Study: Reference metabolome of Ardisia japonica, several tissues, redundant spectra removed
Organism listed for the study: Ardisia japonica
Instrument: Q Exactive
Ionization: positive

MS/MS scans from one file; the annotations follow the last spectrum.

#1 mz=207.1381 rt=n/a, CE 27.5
69.0706 3
91.0547 4
121.0651 3
136.0519 3
151.0754 100 (C9H11O2+)
207.1380 18 (precursor)
#2 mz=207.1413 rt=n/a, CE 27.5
57.0707 52 (C4H9+)
58.9959 9 (C2H3S+)
69.0705 3
71.0863 48 (C5H11+)
77.0063 100 (C2H5OS+)
95.0166 5 (C2H7O2S+)
161.0994 3
207.1413 87 (precursor)
#3 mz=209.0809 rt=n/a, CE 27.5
55.0551 4
68.9979 3
83.0498 4 (C5H7O+)
91.0548 8 (C7H7+)
93.0705 3
95.0860 2
107.0495 5 (C7H7O+)
107.0859 2
111.0444 25 (C6H7O2+)
117.0701 3
119.0494 54 (C8H7O+)
121.0650 4 (C8H9O+)
121.1013 3
123.0444 3
135.0805 5 (C9H11O+)
137.0596 4
139.0389 54 (C7H7O3+)
145.0645 2
147.0440 100 (C9H7O2+)
149.0599 5 (C9H9O2+)
153.0548 3
163.0391 7 (C9H7O3+)
163.0754 24 (C10H11O2+)
165.0547 73 (C9H9O3+)
181.0491 4
191.0702 13 (C11H11O3+)
191.1065 8
209.0808 40 (precursor)
#4 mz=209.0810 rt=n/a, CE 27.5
55.0551 7 (C4H7+)
68.9979 4 (C3HO2+)
83.0497 9 (C5H7O+)
83.0862 4
91.0547 9 (C7H7+)
93.0706 4
95.0496 4 (C6H7O+)
107.0495 5 (C7H7O+)
109.0653 4 (C7H9O+)
111.0444 26 (C6H7O2+)
117.0701 4
119.0494 51 (C8H7O+)
121.0651 4 (C8H9O+)
135.0805 7 (C9H11O+)
139.0389 54 (C7H7O3+)
145.0649 4 (C10H9O+)
147.0440 100 (C9H7O2+)
149.0598 8 (C9H9O2+)
151.1117 5
153.0546 4 (C8H9O3+)
163.0391 6 (C9H7O3+)
163.0754 25 (C10H11O2+)
165.0547 74 (C9H9O3+)
167.0704 6 (C9H11O3+)
167.1429 5
177.0545 4 (C10H9O3+)
191.0703 14 (C11H11O3+)
209.0808 41 (precursor)
#5 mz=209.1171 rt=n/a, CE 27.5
57.0708 5 (C4H9+)
67.0549 4 (C5H7+)
71.0499 88 (C4H7O+)
79.0548 4 (C6H7+)
81.0706 2
85.0654 3
91.0548 3
93.0702 3
106.0416 3
107.0495 11 (C7H7O+)
107.0857 2
121.0651 15 (C8H9O+)
123.0446 2
124.0520 3
125.0598 8 (C7H9O2+)
131.0854 4 (C10H11+)
137.0598 24 (C8H9O2+)
139.0754 88 (C8H11O2+)
149.0596 5 (C9H9O2+)
151.0753 3
153.0545 5 (C8H9O3+)
162.0675 4
163.0758 4 (C10H11O2+)
163.1118 4 (C11H15O+)
167.0703 3
176.0839 5
191.1066 32 (C12H15O2+)
209.1172 100 (precursor)
#6 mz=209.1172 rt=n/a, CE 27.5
57.0707 100 (C4H9+)
65.0395 2
78.0471 2
79.0547 2
81.0705 3
85.0292 2
85.0654 53 (C5H9O+)
91.0548 9 (C7H7+)
93.0340 5 (C6H5O+)
93.0705 6 (C7H9+)
95.0495 3
103.0547 3
105.0703 4 (C8H9+)
106.0417 13 (C7H6O+•)
107.0860 2
121.0649 13 (C8H9O+)
121.1014 2
125.0599 6 (C7H9O2+)
134.0358 2
137.0596 3
139.0753 3
145.1013 3
149.0597 17 (C9H9O2+)
153.0911 5 (C9H13O2+)
163.1115 6 (C11H15O+)
177.0550 7
181.0858 4 (C10H13O3+)
209.1172 17 (precursor)
#7 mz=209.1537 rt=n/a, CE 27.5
55.0551 86 (C4H7+)
67.0551 8 (C5H7+)
69.0343 5 (C4H5O+)
69.0707 6 (C5H9+)
81.0706 14 (C6H9+)
83.0498 100 (C5H7O+)
83.0862 51 (C6H11+)
91.0549 5 (C7H7+)
93.0705 11 (C7H9+)
95.0861 9 (C7H11+)
97.0653 9 (C6H9O+)
97.1017 11 (C7H13+)
105.0703 6 (C8H9+)
107.0859 25 (C8H11+)
109.0653 9 (C7H9O+)
109.1016 24 (C8H13+)
111.0808 11 (C7H11O+)
121.0651 6 (C8H9O+)
121.1013 9 (C9H13+)
123.1171 14 (C9H15+)
125.0964 16 (C8H13O+)
133.1013 9 (C10H13+)
149.0599 6
149.1324 8 (C11H17+)
151.1118 56 (C10H15O+)
167.1432 93 (C11H19O+)
194.0212 6
209.1537 39 (precursor)
#8 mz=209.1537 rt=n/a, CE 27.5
55.0187 4
55.0551 21 (C4H7+)
57.0708 3
67.0551 10 (C5H7+)
69.0707 3
79.0549 7 (C6H7+)
81.0706 14 (C6H9+)
83.0498 100 (C5H7O+)
83.0862 2
85.0653 2
91.0548 3
93.0704 18 (C7H9+)
95.0861 13 (C7H11+)
107.0860 13 (C8H11+)
109.1015 4
111.0807 7 (C7H11O+)
121.1014 9 (C9H13+)
131.0858 3
135.0807 3
149.1325 8 (C11H17+)
163.1482 8 (C12H19+)
173.1326 2
185.9747 3
191.1432 4 (C13H19O+)
209.1536 9 (precursor)
#9 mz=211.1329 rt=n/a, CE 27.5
81.0706 2
91.0548 4
109.0652 3
137.0598 100 (C8H9O2+)
149.0599 2
193.0861 2
193.1223 8 (C12H17O2+)
#10 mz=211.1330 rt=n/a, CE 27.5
69.0707 3
79.0550 3
107.0495 3
109.0651 2
137.0598 100 (C8H9O2+)
193.1226 15 (C12H17O2+)
#11 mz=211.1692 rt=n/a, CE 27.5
55.0551 13 (C4H7+)
67.0550 23 (C5H7+)
69.0343 9 (C4H5O+)
69.0706 17 (C5H9+)
79.0548 5 (C6H7+)
81.0705 24 (C6H9+)
83.0498 12 (C5H7O+)
83.0862 9 (C6H11+)
85.0653 5 (C5H9O+)
93.0704 11 (C7H9+)
95.0860 34 (C7H11+)
105.0703 8 (C8H9+)
107.0859 23 (C8H11+)
109.0651 13 (C7H9O+)
109.1015 100 (C8H13+)
119.0858 22
121.1014 12 (C9H13+)
123.0807 15 (C8H11O+)
123.1170 10 (C9H15+)
133.1012 19 (C10H13+)
135.1169 67 (C10H15+)
137.0597 8
137.0961 16 (C9H13O+)
149.1324 6 (C11H17+)
151.1118 10 (C10H15O+)
151.1481 13 (C11H19+)
175.1481 22 (C13H19+)
193.1587 21 (C13H21O+)
#12 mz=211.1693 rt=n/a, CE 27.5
55.0551 26 (C4H7+)
57.0344 88 (C3H5O+)
67.0550 40 (C5H7+)
81.0705 41 (C6H9+)
91.0547 23 (C7H7+)
93.0704 47 (C7H9+)
95.0497 30 (C6H7O+)
95.0860 58 (C7H11+)
97.0653 26 (C6H9O+)
105.0701 22 (C8H9+)
107.0859 37 (C8H11+)
109.0650 20 (C7H9O+)
109.1015 100 (C8H13+)
111.0808 43 (C7H11O+)
119.0857 57
121.1014 34 (C9H13+)
123.0806 63 (C8H11O+)
125.0962 33 (C8H13O+)
133.1013 32 (C10H13+)
135.1169 42 (C10H15+)
137.0961 83 (C9H13O+)
139.1116 26 (C9H15O+)
147.1172 20 (C11H15+)
167.1067 73 (C10H15O2+)
175.1482 50 (C13H19+)
193.1220 22
193.1586 35 (C13H21O+)
211.1689 34 (precursor)
#13 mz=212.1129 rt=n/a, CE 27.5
53.0392 4 (C4H5+)
56.9656 4
57.0344 8 (C3H5O+)
69.0343 10 (C4H5O+)
71.0497 5 (C4H7O+)
73.0292 11 (C3H5O2+)
81.0342 93 (C5H5O+)
84.0814 40
85.0290 19 (C4H5O2+)
87.0446 5 (C4H7O2+)
97.0289 9 (C5H5O2+)
98.9759 16
99.0444 6 (C5H7O2+)
109.0288 100 (C6H5O2+)
110.0128 5
110.9758 11
112.0761 9
113.0602 11 (C6H9O2+)
119.0184 7
127.0391 11 (C6H7O3+)
128.9860 6
141.0548 16 (C7H9O3+)
158.0667 8
159.0652 22 (C7H11O4+)
170.9964 6
177.0757 9 (C7H13O5+)
189.0071 5
195.0865 19 (C7H15O6+)
#14 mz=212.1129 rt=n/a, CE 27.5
53.0395 2
56.0503 2
69.0342 9 (C4H5O+)
71.0498 6 (C4H7O+)
81.0342 91 (C5H5O+)
84.0814 79
85.0291 7 (C4H5O2+)
87.0447 5 (C4H7O2+)
99.0447 4 (C5H7O2+)
109.0288 100 (C6H5O2+)
113.0600 11 (C6H9O2+)
127.0390 10 (C6H7O3+)
141.0546 16 (C7H9O3+)
159.0652 26 (C7H11O4+)
177.0757 15 (C7H13O5+)
184.0824 4
195.0864 20 (C7H15O6+)
#15 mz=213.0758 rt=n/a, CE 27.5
55.0186 3
65.0395 5 (C5H5+)
73.0292 28 (C3H5O2+)
79.0550 5 (C6H7+)
95.0497 5 (C6H7O+)
107.0496 32 (C7H7O+)
109.0289 6 (C6H5O2+)
123.0443 7 (C7H7O2+)
125.0233 4
126.0315 5
135.0442 10 (C8H7O2+)
140.0468 46 (C7H8O3+•)
141.0547 25 (C7H9O3+)
145.0393 2
153.0546 2
155.0703 29 (C8H11O3+)
157.0496 12 (C7H9O4+)
163.0391 24 (C9H7O3+)
165.0549 4 (C9H9O3+)
167.0339 100 (C8H7O4+)
167.0703 16 (C9H11O3+)
173.0814 2
195.0654 30 (C10H11O4+)
213.0757 18 (precursor)
#16 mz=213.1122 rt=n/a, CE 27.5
79.0550 8 (C6H7+)
91.0548 3
95.0497 2
103.0547 7 (C8H7+)
105.0703 5 (C8H9+)
107.0496 58 (C7H7O+)
115.0546 3
123.0443 6 (C7H7O2+)
124.0521 3
131.0493 2
135.0805 14 (C9H11O+)
152.0469 2
154.0625 2
163.0755 30 (C10H11O2+)
167.0704 100 (C9H11O3+)
180.0782 4
195.1017 18 (C11H15O3+)
213.1118 5 (precursor)
#17 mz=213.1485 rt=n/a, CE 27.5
55.0551 19 (C4H7+)
57.0344 7 (C3H5O+)
67.0550 78 (C5H7+)
69.0707 23 (C5H9+)
71.0499 6 (C4H7O+)
79.0549 35 (C6H7+)
81.0705 100 (C6H9+)
83.0498 8 (C5H7O+)
83.0861 22 (C6H11+)
85.0655 6 (C5H9O+)
91.0547 22 (C7H7+)
93.0704 58 (C7H9+)
95.0498 7 (C6H7O+)
95.0860 26 (C7H11+)
97.0652 14 (C6H9O+)
105.0703 6 (C8H9+)
107.0858 29 (C8H11+)
111.0810 8 (C7H11O+)
117.0697 13 (C9H9+)
119.0859 7 (C9H11+)
121.1014 17 (C9H13+)
131.0858 10 (C10H11+)
133.1013 19 (C10H13+)
135.1169 17 (C10H15+)
149.1324 37 (C11H17+)
159.1168 16 (C12H15+)
177.1284 12 (C12H17O+)
195.1382 15 (C12H19O2+)
#18 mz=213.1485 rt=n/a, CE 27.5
55.0550 12 (C4H7+)
57.0341 12 (C3H5O+)
67.0549 79 (C5H7+)
69.0707 25 (C5H9+)
79.0551 38 (C6H7+)
81.0705 100 (C6H9+)
83.0863 17 (C6H11+)
88.0762 23
91.0549 26 (C7H7+)
93.0704 67 (C7H9+)
95.0861 31 (C7H11+)
97.0650 9 (C6H9O+)
98.9759 19
105.0701 10 (C8H9+)
107.0860 38 (C8H11+)
111.0809 9 (C7H11O+)
116.9859 12
121.1018 15 (C9H13+)
131.0850 9 (C10H11+)
133.1012 13 (C10H13+)
134.9966 9
135.1176 16 (C10H15+)
149.1327 42 (C11H17+)
159.1164 15 (C12H15+)
177.0899 8
177.1278 14 (C12H17O+)
190.0390 10
195.1371 10 (C12H19O2+)
#19 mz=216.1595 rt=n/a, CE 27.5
86.0970 100 (C5H12N+)
128.1071 51 (C7H14NO+)
170.1175 58 (C9H16NO2+)
174.1489 8 (C9H20NO2+)
216.1597 3 (precursor)
#20 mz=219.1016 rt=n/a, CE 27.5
91.0547 6 (C7H7+)
115.0546 5 (C9H7+)
116.0623 2
117.0702 2
128.0623 5
129.0700 28 (C10H9+)
131.0494 5 (C9H7O+)
131.0856 29 (C10H11+)
137.0598 4 (C8H9O2+)
141.0699 25 (C11H9+)
144.0567 4
145.0649 5 (C10H9O+)
146.0726 3
157.0648 14 (C11H9O+)
158.0727 15 (C11H10O+•)
159.0806 22 (C11H11O+)
160.0516 3
169.0646 11 (C12H9O+)
170.0728 6
173.0596 3
174.0676 60 (C11H10O2+•)
175.0753 10 (C11H11O2+)
186.0675 15 (C12H10O2+•)
188.0832 4
189.0910 79 (C12H13O2+)
191.1063 7 (C12H15O2+)
201.0910 31 (C13H13O2+)
219.1016 100 (precursor)
#21 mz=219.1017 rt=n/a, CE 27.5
91.0547 8 (C7H7+)
115.0548 6 (C9H7+)
117.0701 3
128.0620 6
129.0700 32 (C10H9+)
131.0491 6 (C9H7O+)
131.0856 27 (C10H11+)
137.0594 3
141.0698 27 (C11H9+)
144.0571 5
145.0644 5 (C10H9O+)
146.0727 4
157.0648 17 (C11H9O+)
158.0725 17 (C11H10O+•)
159.0442 3
159.0804 21 (C11H11O+)
160.0521 4
161.0965 3
169.0647 13 (C12H9O+)
170.0727 6
173.0596 4 (C11H9O2+)
174.0676 66 (C11H10O2+•)
175.0754 9 (C11H11O2+)
186.0674 13 (C12H10O2+•)
189.0910 83 (C12H13O2+)
191.1066 6 (C12H15O2+)
201.0910 31 (C13H13O2+)
219.1015 100 (precursor)
#22 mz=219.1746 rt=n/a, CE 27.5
55.0551 3
56.9656 2
79.0550 4
83.0498 34 (C5H7O+)
91.0548 2
93.0705 21 (C7H9+)
105.0702 4
119.0859 2
121.1015 100 (C9H13+)
172.9421 2
190.9533 2
219.1745 5 (precursor)

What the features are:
1 (207.1381): Composition C13H19O2+; not identified further.
2 (207.1413): Likely formula C10H22O2S ([M+H]+, ion C10H23O2S+).
Structure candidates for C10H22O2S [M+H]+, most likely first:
- 2-octylsulfinylethanol, CCCCCCCC[S+]([O-])CCO, p=0.17
- other, p=0.83
3 (209.0809): Composition C11H13O4+; not identified further. Estimated probability 1.00.
4 (209.0810): Composition C11H13O4+; not identified further.
5 (209.1171): Likely formula C12H16O3 ([M+H]+, ion C12H17O3+). Estimated probability 0.91.
6 (209.1172): Likely formula C12H16O3 ([M+H]+, ion C12H17O3+).
7 (209.1537): Composition C13H21O2+; not identified further. Estimated probability 1.00.
8 (209.1537): Composition C13H21O2+; not identified further. Estimated probability 1.00.
9 (211.1329): Composition C12H19O3+; not identified further. Class: Phenols.
10 (211.1330): Composition C12H19O3+; not identified further. Estimated probability 1.00.
11 (211.1692): Composition C13H23O2+; not identified further. Estimated probability 1.00.
12 (211.1693): Likely formula C13H22O2 ([M+H]+, ion C13H23O2+). Estimated probability 0.92.
13 (212.1129): Composition C7H18NO6+; not identified further. Estimated probability 1.00.
14 (212.1129): Composition C7H18NO6+; not identified further.
15 (213.0758): Likely formula C10H12O5 ([M+H]+, ion C10H13O5+). Estimated probability 0.98.
16 (213.1122): Composition C11H17O4+; not identified further.
17 (213.1485): Composition C12H21O3+; not identified further. Estimated probability 1.00.
Structure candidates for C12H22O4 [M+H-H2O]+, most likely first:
- Dodecanedioic acid, O=C(O)CCCCCCCCCCC(=O)O, p=0.13
- other, p=0.87
18 (213.1485): Composition C12H21O3+; not identified further. Estimated probability 1.00.
19 (216.1595): Neutral formula C11H21NO3 ([M+H]+); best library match Ethyl 3-(N-butylacetamido)propionate, SMILES CCCCN(CCC(=O)OCC)C(C)=O.
20 (219.1016): Composition C13H15O3+; not identified further.
21 (219.1017): Composition C13H15O3+; not identified further. Estimated probability 1.00.
22 (219.1746): Composition C15H23O+; not identified further. Class: Prenol lipids.
Structure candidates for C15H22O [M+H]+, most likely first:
- Curlone, C=C1C=CC(C(C)CC(=O)C=C(C)C)CC1, p=0.43
- other, p=0.57
